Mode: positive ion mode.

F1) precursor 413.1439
[59.0499,26] C3H7O+
[85.0289,38] C4H5O2+
[103.0393,47] C4H7O3+
[117.0548,100] C5H9O3+
[185.0267,28]
[201.0910,25] C13H13O2+
[203.0371,38]
[243.1013,27] C15H15O3+
[261.1123,26] C15H17O4+
[271.0956,24]
[289.1067,30] C16H17O5+
[307.1174,25] C16H19O6+
[317.1017,41] C17H17O6+
[331.1165,24]
[335.1099,33]
[349.1261,30]
[377.1219,33]
[395.1292,25]
Annotation: Likely formula C19H24O10 ([M+H]+, ion C19H25O10+). (p = 0.90). RT = 222 s

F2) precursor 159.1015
[55.9352,5]
[81.0704,100] C6H9+
[99.0808,12] C6H11O+
[109.0651,15] C7H9O+
[127.0754,8] C7H11O2+
[128.9508,8]
[146.9612,5]
Annotation: Likely formula C8H14O3 ([M+H]+, ion C8H15O3+). (p = 0.93). RT = 254 s

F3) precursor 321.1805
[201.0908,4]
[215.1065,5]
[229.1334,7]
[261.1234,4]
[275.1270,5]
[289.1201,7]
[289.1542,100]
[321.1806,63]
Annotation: Unknown. RT = 229 s

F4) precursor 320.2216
[93.0703,1] C7H9+
[107.0858,1] C8H11+
[110.0967,2] C7H12N+
[136.0618,1]
[162.1275,1] C11H16N+
[242.1899,2] C17H24N+
[260.0904,1]
[260.1265,1]
[260.2007,12] C17H26NO+
[278.2112,5] C17H28NO2+
[288.1220,4]
[288.1569,1]
[288.1954,4]
[302.1009,1]
[302.1364,2]
[302.1738,1]
[302.2110,3]
[320.2216,100] C19H30NO3+ precursor
Annotation: Composition C19H30NO3+; not identified further. (p = 0.99). RT = 215 s

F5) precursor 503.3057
[86.0969,5]
[87.0446,11] C4H7O2+
[89.0602,100] C4H9O2+
[116.0709,5]
[133.0860,62] C6H13O3+
[177.1121,17] C8H17O4+
Annotation: Formula C22H46O12, ion [M+H]+. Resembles undecaethylene glycol (OCCOCCOCCOCCOCCOCCOCCOCCOCCOCCOCCO) but not peak for peak; possibly an isomer. Belongs to Organooxygen compounds. RT = 210 s

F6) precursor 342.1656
[58.0659,11] C3H8N+
[70.0658,10] C4H8N+
[83.0496,15] C5H7O+
[84.0813,25] C5H10N+
[99.0444,10] C5H7O2+
[130.0862,23] C6H12NO2+
[182.1287,12] C9H16N3O+
[183.0761,12] C8H11N2O3+
[203.1063,14] C13H15O2+
[208.1442,12] C11H18N3O+
[251.1021,14]
[264.1340,15] C13H18N3O3+
[265.1180,16] C13H17N2O4+
[282.1449,42] C13H20N3O4+
[283.1286,21] C13H19N2O5+
[300.1550,26]
[324.1568,48] C15H22N3O5+
[342.1682,100] C15H24N3O6+ precursor
Annotation: Likely formula C15H23N3O6 ([M+H]+, ion C15H24N3O6+). (p = 0.91). RT = 205 s

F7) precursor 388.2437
[72.0814,30] C4H10N+
[84.0449,10] C4H6NO+
[86.0969,51] C5H12N+
[116.0708,20] C5H10NO2+
[144.0655,26] C6H10NO3+
[158.0811,7] C7H12NO3+
[159.0651,5] C7H11O4+
[176.0917,100] C7H14NO4+
[185.1647,40] C10H21N2O+
[213.1597,13] C11H21N2O2+
[229.1546,5] C11H21N2O3+
[275.1601,4] C12H23N2O5+
[289.1756,6] C13H25N2O5+
[353.1236,7]
[388.2481,19] C18H34N3O6+ precursor
Annotation: Likely formula C18H33N3O6 ([M+H]+, ion C18H34N3O6+). Class: Polypeptides. (p = 0.97). RT = 213 s

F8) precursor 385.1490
[147.0803,53] C10H11O+
[201.0911,62] C13H13O2+
[215.1068,61] C14H15O2+
[219.1014,73] C13H15O3+
[229.0860,59]
[233.0807,62] C13H13O4+
[243.1013,61] C15H15O3+
[247.0964,67] C14H15O4+
[261.1118,65] C15H17O4+
[275.0910,57] C15H15O5+
[289.1064,97]
[293.1014,53]
[307.1174,100] C16H19O6+
[317.1021,58] C17H17O6+
[321.1314,57]
[335.1117,71]
[349.1271,83]
[367.1360,60]
Annotation: Likely formula C18H24O9 ([M+H]+, ion C18H25O9+). (p = 0.92). RT = 255 s

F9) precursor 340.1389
[80.0501,20] C5H6N+
[88.0398,23] C3H6NO2+
[95.0860,14] C7H11+
[102.0553,8] C4H8NO2+
[140.0705,18] C7H10NO2+
[161.0960,9] C11H13O+
[166.0862,14] C9H12NO2+
[177.0909,7] C11H13O2+
[202.1225,15] C13H16NO+
[205.1223,9] C13H17O2+
[220.1329,10] C13H18NO2+
[234.1485,9] C14H20NO2+
[248.1276,6]
[262.1435,15] C15H20NO3+
[280.1541,100]
[294.1697,11]
[308.1126,7] C15H18NO6+
[340.1392,9] C16H22NO7+ precursor
Annotation: Composition C16H22NO7+; not identified further. (p = 0.99). RT = 221 s

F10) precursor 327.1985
[81.0704,12] C6H9+
[97.0111,15] C5H5S+
[109.1015,11] C8H13+
[111.0266,17] C6H7S+
[119.0857,11] C9H11+
[131.0856,11] C10H11+
[141.0368,31] C7H9OS+
[145.1012,16] C11H13+
[171.0474,13] C8H11O2S+
[173.0632,20] C8H13O2S+
[241.1253,13] C13H21O2S+
[249.1119,12]
[249.1670,15] C16H25S+
[277.1620,16] C17H25OS+
[295.1720,11]
[309.1324,11]
[309.1880,34] C18H29O2S+
[327.1981,100] C18H31O3S+ precursor
Annotation: Composition C18H31O3S+; not identified further. (p = 0.97). RT = 253 s

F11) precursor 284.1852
[59.0499,7] C3H7O+
[103.0757,8] C5H11O2+
[110.0966,4] C7H12N+
[111.0807,8] C7H11O+
[138.0913,5] C8H12NO+
[192.1381,5] C12H18NO+
[208.1329,4] C12H18NO2+
[210.1487,7] C12H20NO2+
[224.0914,6]
[224.1276,4] C12H18NO3+
[238.1434,4] C13H20NO3+
[248.1642,11] C15H22NO2+
[252.0860,6]
[266.1382,5]
[266.1747,100] C15H24NO3+
[284.1853,76] C15H26NO4+ precursor
Annotation: Composition C15H26NO4+; not identified further. (p = 1.00). RT = 206 s

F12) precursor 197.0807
[55.0187,12] C3H3O+
[79.0548,21] C6H7+
[81.0704,8] C6H9+
[95.0496,8] C6H7O+
[95.0860,7] C7H11+
[105.0703,10] C8H9+
[107.0495,15] C7H7O+
[107.0859,11] C8H11+
[109.0651,21] C7H9O+
[123.0806,37] C8H11O+
[133.0649,11] C9H9O+
[137.0597,100] C8H9O2+
[151.0753,98] C9H11O2+
[165.0547,11] C9H9O3+
[169.0859,63] C9H13O3+
[179.0702,21] C10H11O3+
[179.1066,13]
[197.0810,18] C10H13O4+ precursor
Annotation: Composition C10H13O4+; not identified further. (p = 1.00). RT = 222 s

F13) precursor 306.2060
[57.0706,2] C4H9+
[85.0653,4] C5H9O+
[99.0445,3] C5H7O2+
[105.0338,3] C7H5O+
[121.0649,8] C8H9O+
[123.1169,2] C9H15+
[131.0492,3] C9H7O+
[149.0597,30] C9H9O2+
[166.0862,14] C9H12NO2+
[206.1175,42] C12H16NO2+
[246.0756,2]
[246.1121,15]
[260.1261,2]
[274.1061,3]
[274.1436,2]
[288.1212,4]
[288.1575,3]
[306.2060,100] C18H28NO3+ precursor
Annotation: Likely formula C18H27NO3 ([M+H]+, ion C18H28NO3+). (p = 0.95). RT = 222 s.
Candidates for C18H27NO3 [M+H]+, with the chance of each: CC1(C)CC(O)CC(C)(C)N1CCOC(=O)c1ccccc1 (in silico): 13%; other: 87%

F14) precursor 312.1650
[59.0499,16] C3H7O+
[101.0601,6] C5H9O2+
[103.0757,5] C5H11O2+
[117.0548,100] C5H9O3+
[161.0808,5] C7H13O4+
[295.1386,4] C12H23O8+
Annotation: Likely formula C12H22O8 ([M+NH4]+, ion C12H26NO8+). (p = 0.98). RT = 222 s.
Candidates for C12H22O8 [M+NH4]+, with the chance of each: COC(=O)COCCOCCOCCOCC(=O)OC: 9%; CC(O)C(=O)OCCOCCOCCOC(=O)C(C)O: 8%; O=C(O)CCOCCOCCOCCOCCC(=O)O: 6%; COCC(=O)OCCOCCOCCOC(=O)COC: 4%; other: 73%

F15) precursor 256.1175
[164.0704,7] C9H10NO2+
[192.0654,25] C10H10NO3+
[196.0967,22] C10H14NO3+
[224.0915,100] C11H14NO4+
[256.1175,12] C12H18NO5+ precursor
Annotation: Likely formula C12H17NO5 ([M+H]+, ion C12H18NO5+). (p = 0.94). RT = 242 s.
Candidates for C12H17NO5 [M+H]+, with the chance of each: COC(=O)CCC1(C)C=C(CC(=O)OC)NC1=O: 8%; COC(=O)C=C1CNC(=O)C1(C)CCC(=O)OC: 6%; COC(=O)CCC1C(=O)NC2(C)OC(=O)CC12C: 4%; other: 82%

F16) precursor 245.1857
[55.0550,6] C4H7+
[72.0814,100] C4H10N+
[86.0969,24] C5H12N+
[146.1174,73] C7H16NO2+
[185.1647,4] C10H21N2O+
[245.1848,12] C12H25N2O3+ precursor
Annotation: Likely formula C12H24N2O3 ([M+H]+, ion C12H25N2O3+). Class: Carboxylic acids and derivatives. (p = 0.98). RT = 206 s

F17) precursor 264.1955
[58.0659,5] C3H8N+
[69.0705,2] C5H9+
[91.0547,45] C7H7+
[129.0911,3] C7H13O2+
[172.1330,26] C9H18NO2+
[232.1329,2]
[264.1955,100] C16H26NO2+ precursor
Annotation: Likely formula C16H26NO2 ([M]+, ion C16H26NO2+). (p = 0.91). RT = 223 s.
Candidates, with the chance of each: COC(=O)CCCCC[N+](C)(C)Cc1ccccc1 as [M]+ (in silico): 21%; methyl 6-[benzyl(ethyl)amino]hexanoate, CCN(CCCCCC(=O)OC)Cc1ccccc1 as [M+H]+: 9%; other: 70%

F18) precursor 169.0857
[79.0548,4] C6H7+
[81.0704,33] C6H9+
[95.0495,6] C6H7O+
[95.0859,4]
[109.0650,100] C7H9O+
[111.0443,12] C6H7O2+
[123.0805,32] C8H11O+
[127.0754,4] C7H11O2+
[169.0857,10] C9H13O3+ precursor
Annotation: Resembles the [M+H-H2O]+ spectrum of Vanylglycol (COc1cc(C(O)CO)ccc1O, m/z 167.0703); the precursor differs by +H2. That gives C9H13O3+. Likely change: two more hydrogens (a reduced form). The link is tentative. RT = 212 s

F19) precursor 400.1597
[59.0499,24] C3H7O+
[89.0602,12] C4H9O2+
[101.0601,22] C5H9O2+
[113.0599,6] C6H9O2+
[117.0548,100] C5H9O3+
[133.0859,6] C6H13O3+
[161.0806,9] C7H13O4+
[305.1021,7] C16H17O6+
[322.1273,8]
[337.1272,7]
[347.1474,6]
[350.1233,12] C17H20NO7+
[365.1235,12] C18H21O8+
[365.1587,9]
[368.1341,12] C17H22NO8+
[382.1495,11] C18H24NO8+
[382.1877,6]
[400.1570,13] C18H26NO9+ precursor
Annotation: Ion formula probably C18H26NO9+. (p = 0.86). RT = 251 s

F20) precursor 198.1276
[91.0547,100] C7H7+
[124.0758,11]
[138.0630,8]
[138.0913,6]
[166.0862,17]
[181.1011,7] C14H13+
[198.1275,21] C14H16N+ precursor
Annotation: Composition C14H16N+; not identified further. Class: Benzene and substituted derivatives. (p = 1.00). RT = 220 s

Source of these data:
Source given for the study: environmental samples
Preparation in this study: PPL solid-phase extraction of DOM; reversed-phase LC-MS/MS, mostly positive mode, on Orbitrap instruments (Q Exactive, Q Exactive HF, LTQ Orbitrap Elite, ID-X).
Material: algae extract 15% in marine DOM
Method: laboratory 9
Extract: PPL solid-phase extraction
Study: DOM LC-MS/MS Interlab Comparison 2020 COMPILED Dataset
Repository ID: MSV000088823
